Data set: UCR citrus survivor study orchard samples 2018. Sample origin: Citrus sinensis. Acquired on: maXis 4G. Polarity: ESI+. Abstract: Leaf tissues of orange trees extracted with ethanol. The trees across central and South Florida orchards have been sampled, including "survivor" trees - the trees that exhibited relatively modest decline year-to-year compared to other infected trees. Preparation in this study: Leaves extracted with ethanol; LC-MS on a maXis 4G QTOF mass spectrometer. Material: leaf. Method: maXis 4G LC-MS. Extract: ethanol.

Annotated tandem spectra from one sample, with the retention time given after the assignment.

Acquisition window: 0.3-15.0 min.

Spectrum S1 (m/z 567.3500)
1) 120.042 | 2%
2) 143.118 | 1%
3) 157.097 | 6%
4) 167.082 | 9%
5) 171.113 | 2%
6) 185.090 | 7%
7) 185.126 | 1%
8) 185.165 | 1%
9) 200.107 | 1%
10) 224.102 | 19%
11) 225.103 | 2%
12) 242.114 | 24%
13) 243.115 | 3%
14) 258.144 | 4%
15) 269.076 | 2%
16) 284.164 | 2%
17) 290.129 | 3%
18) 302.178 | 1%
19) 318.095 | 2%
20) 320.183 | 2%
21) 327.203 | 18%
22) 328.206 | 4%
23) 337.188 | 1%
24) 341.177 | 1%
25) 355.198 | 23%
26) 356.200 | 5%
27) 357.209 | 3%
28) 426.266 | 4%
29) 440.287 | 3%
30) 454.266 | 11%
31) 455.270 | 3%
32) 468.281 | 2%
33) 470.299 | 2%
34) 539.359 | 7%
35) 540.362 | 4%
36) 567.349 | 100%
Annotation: Ion C27H47N6O7+, likely [M+H]+ of C27H46N6O7; structure open. Retention time: 3.7 min.
Chance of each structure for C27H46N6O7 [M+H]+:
  Cyclo(glycylleucylvalylleucylprolylseryl), CC(C)CC1N=C(O)C(C(C)C)N=C(O)C(CC(C)C)N=C(O)CN=C(O)C(CO)N=C(O)C2CCCN2C1=O (9%)
  CCC(C)C1NC(=O)CNC(=O)C(CO)NC(=O)C2CCCN2C(=O)C(C(C)CC)NC(=O)C(C(C)C)NC1=O (in silico) (6%)
  none of these (85%)

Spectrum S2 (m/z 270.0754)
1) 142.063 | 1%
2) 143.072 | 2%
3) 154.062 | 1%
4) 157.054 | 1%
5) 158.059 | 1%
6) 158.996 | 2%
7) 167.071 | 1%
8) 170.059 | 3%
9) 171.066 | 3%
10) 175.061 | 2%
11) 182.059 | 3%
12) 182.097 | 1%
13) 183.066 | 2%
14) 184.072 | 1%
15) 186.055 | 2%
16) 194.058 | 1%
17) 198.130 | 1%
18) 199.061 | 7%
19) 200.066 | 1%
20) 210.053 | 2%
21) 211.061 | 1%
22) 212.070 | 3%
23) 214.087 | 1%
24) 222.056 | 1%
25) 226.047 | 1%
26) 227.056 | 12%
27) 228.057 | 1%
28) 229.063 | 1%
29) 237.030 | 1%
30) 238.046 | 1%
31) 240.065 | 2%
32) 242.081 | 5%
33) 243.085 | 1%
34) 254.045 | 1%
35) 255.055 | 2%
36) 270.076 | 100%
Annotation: Ion C15H12NO4+, likely [M+H]+ of C15H11NO4; structure open. Retention time: 2.4 min.
Chance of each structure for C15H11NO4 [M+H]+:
  2-methoxy-5-methyl-10H-acridine-1,4,9-trione, COC1=CC(=O)c2[nH]c3c(C)cccc3c(=O)c2C1=O (8%)
  COC1=CC(=O)c2c(c(=O)c3ccccc3n2C)C1=O (in silico) (5%)
  none of these (87%)

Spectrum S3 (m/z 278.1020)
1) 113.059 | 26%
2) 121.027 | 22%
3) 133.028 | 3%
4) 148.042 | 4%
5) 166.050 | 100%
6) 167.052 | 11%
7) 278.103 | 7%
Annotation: Formula C14H15NO5 ([M+H]+), rings plus double bonds: 8. No structure assigned. Retention time: 4.6 min.

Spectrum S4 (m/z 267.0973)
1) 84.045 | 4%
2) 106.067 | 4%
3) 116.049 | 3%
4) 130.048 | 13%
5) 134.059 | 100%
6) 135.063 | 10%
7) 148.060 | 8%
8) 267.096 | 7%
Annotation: Ion C12H15N2O5+, likely [M+H]+ of C12H14N2O5; structure open. Retention time: 1.8 min.
Chance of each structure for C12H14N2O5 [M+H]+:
  CNc1ccccc1C(=O)NC(CC(=O)O)C(=O)O (in silico) (21%)
  none of these (79%)

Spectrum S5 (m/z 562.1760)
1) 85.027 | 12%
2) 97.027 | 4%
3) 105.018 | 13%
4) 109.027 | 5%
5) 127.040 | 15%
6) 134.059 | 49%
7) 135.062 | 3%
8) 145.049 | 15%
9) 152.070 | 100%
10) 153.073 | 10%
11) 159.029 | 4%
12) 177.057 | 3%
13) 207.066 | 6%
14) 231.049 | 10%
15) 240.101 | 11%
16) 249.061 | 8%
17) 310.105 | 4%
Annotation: Ion C23H32NO15+, likely [M+H]+ of C23H31NO15; structure open. Retention time: 2.5 min.

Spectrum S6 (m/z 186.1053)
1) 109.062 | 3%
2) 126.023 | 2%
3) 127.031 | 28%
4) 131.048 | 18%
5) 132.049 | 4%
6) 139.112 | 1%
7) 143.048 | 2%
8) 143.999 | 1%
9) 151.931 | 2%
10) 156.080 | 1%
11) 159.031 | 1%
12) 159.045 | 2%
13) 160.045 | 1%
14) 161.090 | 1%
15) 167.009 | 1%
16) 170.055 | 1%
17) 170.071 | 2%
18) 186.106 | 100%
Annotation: Composition C8H16N3S+; not identified further. Possibly formed in the source. Retention time: 2.1 min.

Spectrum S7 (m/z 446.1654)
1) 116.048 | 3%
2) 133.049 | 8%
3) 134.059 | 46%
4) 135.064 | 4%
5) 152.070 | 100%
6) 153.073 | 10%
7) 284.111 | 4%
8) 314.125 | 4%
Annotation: Ion C19H28NO11+, likely [M+H]+ of C19H27NO11; structure open. Retention time: 2.2 min.
Chance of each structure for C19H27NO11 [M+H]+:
  Lucuminamide, NC(=O)C(OC1OC(COC2OCC(O)C(O)C2O)C(O)C(O)C1O)c1ccccc1 (7%)
  CNc1ccccc1C(=O)OC1OC(COC2OCC(O)C(O)C2O)C(O)C(O)C1O (in silico) (5%)
  CNc1ccccc1C(=O)OC1OC(COC2OCC(O)(CO)C2O)C(O)C(O)C1O (in silico) (3%)
  none of these (85%)

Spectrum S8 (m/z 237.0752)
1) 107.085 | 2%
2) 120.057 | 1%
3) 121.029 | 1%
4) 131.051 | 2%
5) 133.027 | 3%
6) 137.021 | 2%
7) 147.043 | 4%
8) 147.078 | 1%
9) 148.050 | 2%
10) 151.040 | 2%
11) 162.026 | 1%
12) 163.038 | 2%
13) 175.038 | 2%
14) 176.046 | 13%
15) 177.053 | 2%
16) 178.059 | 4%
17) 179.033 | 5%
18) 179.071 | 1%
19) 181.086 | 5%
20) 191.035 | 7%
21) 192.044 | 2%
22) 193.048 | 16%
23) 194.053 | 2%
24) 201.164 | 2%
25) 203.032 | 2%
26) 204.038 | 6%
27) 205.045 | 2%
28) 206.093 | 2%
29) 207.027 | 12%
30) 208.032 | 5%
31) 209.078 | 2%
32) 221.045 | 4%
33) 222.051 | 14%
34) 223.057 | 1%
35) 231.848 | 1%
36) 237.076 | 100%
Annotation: Ion C12H13O5+, likely [M+H]+ of C12H12O5; structure open. Retention time: 3.3 min.

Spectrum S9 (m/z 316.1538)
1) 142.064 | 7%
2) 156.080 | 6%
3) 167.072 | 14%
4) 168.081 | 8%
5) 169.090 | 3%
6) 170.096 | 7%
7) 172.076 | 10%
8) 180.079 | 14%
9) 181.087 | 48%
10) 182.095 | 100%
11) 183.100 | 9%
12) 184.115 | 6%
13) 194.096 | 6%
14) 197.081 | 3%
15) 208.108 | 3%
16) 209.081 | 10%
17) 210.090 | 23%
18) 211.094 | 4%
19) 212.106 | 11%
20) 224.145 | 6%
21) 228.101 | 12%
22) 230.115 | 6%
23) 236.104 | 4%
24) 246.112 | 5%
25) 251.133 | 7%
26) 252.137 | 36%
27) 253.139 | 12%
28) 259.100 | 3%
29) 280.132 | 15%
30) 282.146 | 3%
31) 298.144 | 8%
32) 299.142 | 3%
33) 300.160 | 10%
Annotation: Ion C18H22NO4+, likely [M+H]+ of C18H21NO4; structure open. Retention time: 3.4 min.

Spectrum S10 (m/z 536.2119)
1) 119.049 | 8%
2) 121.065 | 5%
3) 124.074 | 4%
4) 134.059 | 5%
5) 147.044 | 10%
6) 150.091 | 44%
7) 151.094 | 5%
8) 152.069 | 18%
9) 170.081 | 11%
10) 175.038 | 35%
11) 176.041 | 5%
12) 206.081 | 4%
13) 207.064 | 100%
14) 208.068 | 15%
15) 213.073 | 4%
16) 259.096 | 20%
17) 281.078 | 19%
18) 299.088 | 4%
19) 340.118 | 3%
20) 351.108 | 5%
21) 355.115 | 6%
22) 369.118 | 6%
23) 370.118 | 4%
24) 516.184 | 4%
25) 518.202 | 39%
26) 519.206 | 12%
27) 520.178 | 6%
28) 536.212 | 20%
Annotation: Ion C26H34NO11+, likely [M+H]+ of C26H33NO11; structure open. Likely class: Cinnamic acids and derivatives. Retention time: 2.0 min.
Chance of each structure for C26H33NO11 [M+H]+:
  CNCC(O)c1ccc(OC2OC(COC(=O)C=Cc3cc(OC)c(O)c(OC)c3)C(O)C(O)C2O)cc1 (in silico) (14%)
  none of these (86%)

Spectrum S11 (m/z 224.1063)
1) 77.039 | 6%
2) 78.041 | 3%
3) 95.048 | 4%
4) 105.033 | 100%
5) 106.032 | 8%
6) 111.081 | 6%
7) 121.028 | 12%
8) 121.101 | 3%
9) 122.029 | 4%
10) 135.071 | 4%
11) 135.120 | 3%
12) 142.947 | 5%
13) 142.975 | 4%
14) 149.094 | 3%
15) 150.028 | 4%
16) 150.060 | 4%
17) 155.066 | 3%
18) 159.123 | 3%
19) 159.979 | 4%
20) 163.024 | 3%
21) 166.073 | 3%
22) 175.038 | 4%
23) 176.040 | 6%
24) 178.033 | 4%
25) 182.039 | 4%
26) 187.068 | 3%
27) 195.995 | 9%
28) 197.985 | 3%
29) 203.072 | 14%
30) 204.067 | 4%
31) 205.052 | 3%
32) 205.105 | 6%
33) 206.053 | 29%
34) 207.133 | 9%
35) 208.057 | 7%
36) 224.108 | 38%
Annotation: Composition C15H14NO+; not identified further. Possibly formed in the source. Retention time: 2.3 min.

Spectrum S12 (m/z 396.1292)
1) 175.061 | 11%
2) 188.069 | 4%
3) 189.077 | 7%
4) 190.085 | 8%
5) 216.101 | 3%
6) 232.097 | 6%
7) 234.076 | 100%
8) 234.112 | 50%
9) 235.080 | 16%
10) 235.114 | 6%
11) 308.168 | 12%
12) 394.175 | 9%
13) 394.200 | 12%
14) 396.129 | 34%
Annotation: Ion C18H22NO9+, likely [M+H]+ of C18H21NO9; structure open. Retention time: 1.2 min.

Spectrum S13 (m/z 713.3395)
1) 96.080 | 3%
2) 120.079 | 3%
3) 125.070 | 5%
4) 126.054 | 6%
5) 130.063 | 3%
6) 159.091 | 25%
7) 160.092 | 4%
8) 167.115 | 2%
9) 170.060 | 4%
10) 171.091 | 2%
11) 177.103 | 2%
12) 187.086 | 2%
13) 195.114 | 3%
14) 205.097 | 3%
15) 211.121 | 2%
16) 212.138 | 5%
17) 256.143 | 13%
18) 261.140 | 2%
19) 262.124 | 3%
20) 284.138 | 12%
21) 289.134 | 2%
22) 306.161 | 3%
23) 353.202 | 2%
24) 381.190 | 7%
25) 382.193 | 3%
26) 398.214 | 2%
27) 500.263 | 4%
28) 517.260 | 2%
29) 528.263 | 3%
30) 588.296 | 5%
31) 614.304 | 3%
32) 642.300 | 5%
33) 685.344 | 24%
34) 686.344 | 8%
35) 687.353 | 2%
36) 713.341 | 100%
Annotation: Ion C37H45N8O7+, likely [M+H]+ of C37H44N8O7; structure open. Likely class: Carboxylic acids and derivatives. Retention time: 3.9 min.
Chance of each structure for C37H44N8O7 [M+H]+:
  CC1NC(=O)CNC(=O)CNC(=O)C(Cc2ccccc2)NC(=O)C(Cc2c[nH]c3ccccc23)NC(=O)C2CCCN2C(=O)C2CCCN2C1=O (in silico) (21%)
  none of these (79%)

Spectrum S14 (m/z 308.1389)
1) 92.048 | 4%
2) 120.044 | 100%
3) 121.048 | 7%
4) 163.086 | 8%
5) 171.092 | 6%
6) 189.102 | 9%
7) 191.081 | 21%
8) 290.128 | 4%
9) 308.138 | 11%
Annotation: Ion C18H18N3O2+, likely [M+H]+ of C18H17N3O2; structure open. Retention time: 3.7 min.

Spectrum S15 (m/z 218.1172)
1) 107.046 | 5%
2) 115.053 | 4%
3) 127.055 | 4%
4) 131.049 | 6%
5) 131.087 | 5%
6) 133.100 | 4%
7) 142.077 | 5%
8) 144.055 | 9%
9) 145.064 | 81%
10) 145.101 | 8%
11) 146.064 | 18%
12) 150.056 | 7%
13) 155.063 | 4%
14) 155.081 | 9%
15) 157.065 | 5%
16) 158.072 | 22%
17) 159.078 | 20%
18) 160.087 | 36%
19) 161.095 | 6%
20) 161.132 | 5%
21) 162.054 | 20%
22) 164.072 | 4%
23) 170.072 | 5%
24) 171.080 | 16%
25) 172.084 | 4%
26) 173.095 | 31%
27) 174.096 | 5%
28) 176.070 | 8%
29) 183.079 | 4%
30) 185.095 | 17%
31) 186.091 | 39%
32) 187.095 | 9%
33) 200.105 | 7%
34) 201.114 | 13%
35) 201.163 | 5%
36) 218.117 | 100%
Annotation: Ion C13H16NO2+, likely [M+H]+ of C13H15NO2; structure open. Retention time: 4.5 min.

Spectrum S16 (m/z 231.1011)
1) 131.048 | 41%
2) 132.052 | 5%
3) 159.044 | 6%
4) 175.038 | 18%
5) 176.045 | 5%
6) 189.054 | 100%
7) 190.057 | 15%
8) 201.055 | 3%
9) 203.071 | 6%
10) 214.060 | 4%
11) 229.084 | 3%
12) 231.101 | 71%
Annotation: Composition C14H15O3+; not identified further. Retention time: 4.8 min.
